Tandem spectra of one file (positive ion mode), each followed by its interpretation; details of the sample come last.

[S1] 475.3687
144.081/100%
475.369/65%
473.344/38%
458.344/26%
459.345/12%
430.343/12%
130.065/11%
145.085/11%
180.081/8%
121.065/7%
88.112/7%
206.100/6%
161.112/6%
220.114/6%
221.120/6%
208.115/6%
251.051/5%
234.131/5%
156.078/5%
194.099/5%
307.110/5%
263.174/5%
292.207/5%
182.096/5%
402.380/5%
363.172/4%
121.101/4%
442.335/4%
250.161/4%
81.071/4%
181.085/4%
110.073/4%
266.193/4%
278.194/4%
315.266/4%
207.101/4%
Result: Likely formula C32H46N2O ([M+H]+, ion C32H47N2O+). Class: Indoles and derivatives. Estimated probability 0.98. RT 8.8 min.
Fragment ions: 81.071 C6H9+; 88.112 C5H14N+; 121.065 C8H9O+; 121.101 C9H13+; 130.065 C9H8N+; 180.081 C13H10N+; 182.096 C13H12N+; 292.207 C21H26N+; 458.344 C32H44NO+; 475.369 precursor

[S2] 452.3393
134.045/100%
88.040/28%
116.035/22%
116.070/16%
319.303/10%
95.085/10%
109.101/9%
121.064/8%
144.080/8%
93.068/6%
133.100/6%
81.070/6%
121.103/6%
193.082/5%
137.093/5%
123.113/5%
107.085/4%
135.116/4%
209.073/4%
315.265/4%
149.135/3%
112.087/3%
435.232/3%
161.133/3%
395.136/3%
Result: FA 22:2 amide of aspartic acid, C26H45NO5, [M+H]+ (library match). Belongs to N-acyl amide. RT 8.6 min.
Fragment ions: 81.070 C6H9+; 88.040 C3H6NO2+; 107.085 C8H11+; 109.101 C8H13+; 116.035 C4H6NO3+; 116.070 C5H10NO2+; 121.064 C8H9O+; 134.045 C4H8NO4+; 135.116 C10H15+; 161.133 C12H17+

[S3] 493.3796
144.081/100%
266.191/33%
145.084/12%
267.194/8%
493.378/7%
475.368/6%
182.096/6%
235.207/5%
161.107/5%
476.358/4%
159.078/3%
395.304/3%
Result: Likely formula C32H48N2O2 ([M+H]+, ion C32H49N2O2+). Class: Indoles and derivatives. Estimated probability 0.91. RT 8.8 min.
Fragment ions: 161.107 C10H13N2+; 182.096 C13H12N+; 235.207 C16H27O+; 266.191 C19H24N+; 475.368 C32H47N2O+; 493.378 precursor
Possible structures for C32H48N2O2 [M+H]+ (probability): CCCCCc1oc(CCCCCCCCCCC(=O)NCCc2c[nH]c3ccccc23)c(C)c1C (in silico) (10%); none of these (90%)

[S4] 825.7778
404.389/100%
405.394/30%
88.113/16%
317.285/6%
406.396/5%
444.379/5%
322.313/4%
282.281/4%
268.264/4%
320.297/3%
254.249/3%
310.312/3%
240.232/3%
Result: Unassigned. RT 9.0 min.

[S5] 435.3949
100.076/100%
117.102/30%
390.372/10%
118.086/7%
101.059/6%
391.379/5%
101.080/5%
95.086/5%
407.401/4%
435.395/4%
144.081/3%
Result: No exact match. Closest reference: FA 22:2 amide of valine ([M+H]+ 436.3785), shifted by -0.9840 (+HN -O). Likely C27H50N2O2, observed as [M+H]+. Likely change: O replaced by NH (such as acid to amide). The scaffold is a hypothesis. RT 9.0 min.
Fragment ions: 95.086 C7H11+; 100.076 C5H10NO+; 101.059 C5H9O2+; 117.102 C5H13N2O+; 118.086 C5H12NO2+; 435.395 precursor

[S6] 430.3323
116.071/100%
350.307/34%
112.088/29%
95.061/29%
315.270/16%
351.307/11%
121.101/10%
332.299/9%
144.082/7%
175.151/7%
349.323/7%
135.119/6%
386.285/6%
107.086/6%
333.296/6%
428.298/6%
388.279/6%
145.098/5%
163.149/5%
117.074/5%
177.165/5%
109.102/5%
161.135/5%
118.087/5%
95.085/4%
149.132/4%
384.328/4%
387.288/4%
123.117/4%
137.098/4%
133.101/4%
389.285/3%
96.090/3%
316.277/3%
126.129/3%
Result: The ion is C27H44NO3+. Estimated probability 0.95. RT 8.7 min.
Fragment ions: 107.086 C8H11+; 109.102 C8H13+; 116.071 C5H10NO2+; 121.101 C9H13+; 163.149 C12H19+; 177.165 C13H21+; 315.270 C22H35O+; 350.307 C22H40NO2+; 384.328 C26H42NO+

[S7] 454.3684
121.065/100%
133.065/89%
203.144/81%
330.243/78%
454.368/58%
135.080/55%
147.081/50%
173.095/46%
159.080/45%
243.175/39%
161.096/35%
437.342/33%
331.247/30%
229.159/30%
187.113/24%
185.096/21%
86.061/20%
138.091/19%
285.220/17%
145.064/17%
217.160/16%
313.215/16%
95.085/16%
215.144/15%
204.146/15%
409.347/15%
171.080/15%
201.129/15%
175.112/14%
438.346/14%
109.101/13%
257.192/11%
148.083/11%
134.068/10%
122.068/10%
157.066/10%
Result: Tentative composition C30H48NO2+. Estimated probability 0.76. RT 9.0 min.
Fragment ions: 86.061 C4H8NO+; 95.085 C7H11+; 109.101 C8H13+; 121.065 C8H9O+; 133.065 C9H9O+; 135.080 C9H11O+; 138.091 C8H12NO+; 145.064 C10H9O+; 147.081 C10H11O+; 157.066 C11H9O+; 159.080 C11H11O+; 161.096 C11H13O+; 171.080 C12H11O+; 175.112 C12H15O+; 185.096 C13H13O+; 187.113 C13H15O+; 203.144 C14H19O+; 215.144 C15H19O+; 217.160 C15H21O+; 229.159 C16H21O+; 243.175 C17H23O+; 330.243 C21H32NO2+; 409.347 C29H45O+; 437.342 C30H45O2+; 454.368 precursor

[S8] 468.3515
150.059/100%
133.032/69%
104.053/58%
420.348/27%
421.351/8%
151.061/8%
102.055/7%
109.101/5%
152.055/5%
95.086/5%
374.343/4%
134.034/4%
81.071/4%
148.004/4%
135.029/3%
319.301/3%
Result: Likely formula C27H49NO3S ([M+H]+, ion C27H50NO3S+). Class: Carboxylic acids and derivatives. Estimated probability 0.99. RT 9.3 min.
Fragment ions: 81.071 C6H9+; 95.086 C7H11+; 102.055 C4H8NO2+; 104.053 C4H10NS+; 109.101 C8H13+; 133.032 C5H9O2S+; 150.059 C5H12NO2S+; 374.343 C25H44NO+; 420.348 C26H46NO3+

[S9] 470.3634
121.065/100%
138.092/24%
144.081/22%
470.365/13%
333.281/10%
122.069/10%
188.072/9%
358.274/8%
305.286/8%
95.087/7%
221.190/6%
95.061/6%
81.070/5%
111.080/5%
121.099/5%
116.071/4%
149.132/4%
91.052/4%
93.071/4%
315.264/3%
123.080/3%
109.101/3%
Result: The ion is C30H48NO3+. Estimated probability 0.96. RT 8.7 min.
Fragment ions: 81.070 C6H9+; 121.065 C8H9O+; 138.092 C8H12NO+; 188.072 C11H10NO2+; 221.190 C15H25O+; 305.286 C21H37O+; 358.274 C23H36NO2+; 470.365 precursor

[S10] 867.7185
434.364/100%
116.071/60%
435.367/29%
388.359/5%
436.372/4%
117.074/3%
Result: The ion is C54H95N2O6+. Class: Carboxylic acids and derivatives. Estimated probability 0.98. RT 9.3 min.
Fragment ions: 116.071 C5H10NO2+; 388.359 C26H46NO+; 434.364 C27H48NO3+

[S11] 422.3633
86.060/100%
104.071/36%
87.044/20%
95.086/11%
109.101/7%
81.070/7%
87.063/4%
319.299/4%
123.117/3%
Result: The ion is C26H48NO3+. Class: Fatty Acyls. Estimated probability 0.99. RT 9.0 min.
Fragment ions: 81.070 C6H9+; 86.060 C4H8NO+; 87.044 C4H7O2+; 95.086 C7H11+; 104.071 C4H10NO2+; 109.101 C8H13+

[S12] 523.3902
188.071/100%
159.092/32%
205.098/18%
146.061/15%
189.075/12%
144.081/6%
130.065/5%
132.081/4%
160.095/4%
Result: The ion is C33H51N2O3+. Class: Carboxylic acids and derivatives. Estimated probability 0.99. RT 9.2 min.
Fragment ions: 130.065 C9H8N+; 132.081 C9H10N+; 146.061 C9H8NO+; 159.092 C10H11N2+; 188.071 C11H10NO2+; 205.098 C11H13N2O2+

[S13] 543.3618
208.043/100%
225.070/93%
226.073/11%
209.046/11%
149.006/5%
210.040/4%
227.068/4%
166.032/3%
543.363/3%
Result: Not annotated. RT 9.2 min.

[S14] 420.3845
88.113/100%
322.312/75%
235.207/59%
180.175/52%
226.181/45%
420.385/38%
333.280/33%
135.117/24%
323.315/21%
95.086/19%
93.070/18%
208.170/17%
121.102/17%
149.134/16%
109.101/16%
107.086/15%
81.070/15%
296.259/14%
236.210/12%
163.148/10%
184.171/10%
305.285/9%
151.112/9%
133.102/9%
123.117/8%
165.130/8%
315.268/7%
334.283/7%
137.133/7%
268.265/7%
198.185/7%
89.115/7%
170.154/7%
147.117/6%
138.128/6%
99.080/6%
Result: The ion is C27H50NO2+. Estimated probability 0.96. RT 9.1 min.
Fragment ions: 81.070 C6H9+; 88.113 C5H14N+; 93.070 C7H9+; 95.086 C7H11+; 99.080 C6H11O+; 107.086 C8H11+; 109.101 C8H13+; 121.102 C9H13+; 123.117 C9H15+; 133.102 C10H13+; 135.117 C10H15+; 137.133 C10H17+; 138.128 C9H16N+; 147.117 C11H15+; 149.134 C11H17+; 151.112 C10H15O+; 163.148 C12H19+; 170.154 C10H20NO+; 180.175 C12H22N+; 198.185 C12H24NO+; 208.170 C13H22NO+; 226.181 C13H24NO2+; 235.207 C16H27O+; 268.265 C17H34NO+; 296.259 C18H34NO2+; 305.285 C21H37O+; 322.312 C21H40NO+; 333.280 C22H37O2+; 420.385 precursor

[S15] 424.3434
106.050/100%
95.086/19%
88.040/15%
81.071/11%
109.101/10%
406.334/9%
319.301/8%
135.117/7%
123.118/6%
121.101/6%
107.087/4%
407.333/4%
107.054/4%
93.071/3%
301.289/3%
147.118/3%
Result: [M+H]+ of FA 22:2 amide of serine, C25H45NO4; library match, given at the level the spectrum supports. Class: N-acyl amide. RT 8.6 min.
Fragment ions: 81.071 C6H9+; 88.040 C3H6NO2+; 93.071 C7H9+; 95.086 C7H11+; 106.050 C3H8NO3+; 107.087 C8H11+; 109.101 C8H13+; 121.101 C9H13+; 123.118 C9H15+; 135.117 C10H15+; 147.118 C11H15+; 301.289 C22H37+; 319.301 C22H39O+

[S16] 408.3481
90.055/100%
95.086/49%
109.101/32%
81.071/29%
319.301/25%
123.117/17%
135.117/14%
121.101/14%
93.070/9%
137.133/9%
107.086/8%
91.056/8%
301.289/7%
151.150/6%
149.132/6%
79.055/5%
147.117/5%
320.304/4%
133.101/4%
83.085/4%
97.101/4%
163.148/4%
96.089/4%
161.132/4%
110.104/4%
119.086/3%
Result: The ion is C25H46NO3+. Estimated probability 1.00. RT 9.0 min.
Fragment ions: 79.055 C6H7+; 81.071 C6H9+; 83.085 C6H11+; 90.055 C3H8NO2+; 93.070 C7H9+; 95.086 C7H11+; 97.101 C7H13+; 107.086 C8H11+; 109.101 C8H13+; 121.101 C9H13+; 123.117 C9H15+; 133.101 C10H13+; 135.117 C10H15+; 137.133 C10H17+; 147.117 C11H15+; 149.132 C11H17+; 163.148 C12H19+; 301.289 C22H37+; 319.301 C22H39O+

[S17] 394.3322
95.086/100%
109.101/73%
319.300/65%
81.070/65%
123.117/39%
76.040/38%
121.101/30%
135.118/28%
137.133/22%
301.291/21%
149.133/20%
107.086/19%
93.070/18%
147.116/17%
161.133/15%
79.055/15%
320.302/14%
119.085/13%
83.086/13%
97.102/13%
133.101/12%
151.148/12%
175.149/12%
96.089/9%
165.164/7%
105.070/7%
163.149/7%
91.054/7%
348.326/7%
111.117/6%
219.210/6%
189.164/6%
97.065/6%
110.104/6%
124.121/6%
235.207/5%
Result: Lipid FA 22:2 amide of glycine (C24H43NO3, [M+H]+), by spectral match. Belongs to N-acyl amide. RT 8.9 min.
Fragment ions: 76.040 C2H6NO2+; 79.055 C6H7+; 81.070 C6H9+; 83.086 C6H11+; 91.054 C7H7+; 93.070 C7H9+; 95.086 C7H11+; 97.065 C6H9O+; 97.102 C7H13+; 105.070 C8H9+; 107.086 C8H11+; 109.101 C8H13+; 111.117 C8H15+; 119.085 C9H11+; 121.101 C9H13+; 123.117 C9H15+; 133.101 C10H13+; 135.118 C10H15+; 137.133 C10H17+; 147.116 C11H15+; 149.133 C11H17+; 151.148 C11H19+; 161.133 C12H17+; 163.149 C12H19+; 165.164 C12H21+; 175.149 C13H19+; 189.164 C14H21+; 235.207 C16H27O+; 301.291 C22H37+; 319.300 C22H39O+; 348.326 C23H42NO+

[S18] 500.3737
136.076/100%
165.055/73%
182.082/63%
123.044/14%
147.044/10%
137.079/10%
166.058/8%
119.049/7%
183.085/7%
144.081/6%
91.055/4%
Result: The ion is C31H50NO4+. Class: Carboxylic acids and derivatives. Estimated probability 0.99. RT 8.8 min.
Fragment ions: 119.049 C8H7O+; 123.044 C7H7O2+; 136.076 C8H10NO+; 147.044 C9H7O2+; 165.055 C9H9O3+; 182.082 C9H12NO3+

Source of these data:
Acquired on: maXis
Method: LC-MS/MS positive mode, maXis Q-ToF
Run type: standard
Material: synthetic N-acyl amide mixture from C22:2 fatty acid
Title: Synthetic mixtures of acyl amides
